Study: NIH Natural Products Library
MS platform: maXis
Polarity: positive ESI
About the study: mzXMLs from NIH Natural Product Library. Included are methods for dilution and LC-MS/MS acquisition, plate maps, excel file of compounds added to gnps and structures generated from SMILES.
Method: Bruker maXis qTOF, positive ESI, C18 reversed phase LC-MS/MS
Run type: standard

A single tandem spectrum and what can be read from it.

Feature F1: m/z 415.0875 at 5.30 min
119.086, 1000 (C9H11+) / 135.082, 257 / 107.085, 225 (C8H11+) / 120.088, 145 / 108.091, 81 / 136.080, 77 / 106.905, 72 / 111.937, 71 / 117.065, 71 / 118.077, 67 (C4H9FN3+)

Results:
F1 (415.0875): [M+H]+ of C14H13ClF6N6: Vorasidenib, CC(Nc1nc(NC(C)C(F)(F)F)nc(-c2cccc(Cl)n2)n1)C(F)(F)F. Class: Triazines. Confidence 1.00.
Ranked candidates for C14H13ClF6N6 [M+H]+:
Vorasidenib, CC(Nc1nc(NC(C)C(F)(F)F)nc(-c2cccc(Cl)n2)n1)C(F)(F)F, p=1.00
other, p=0.00
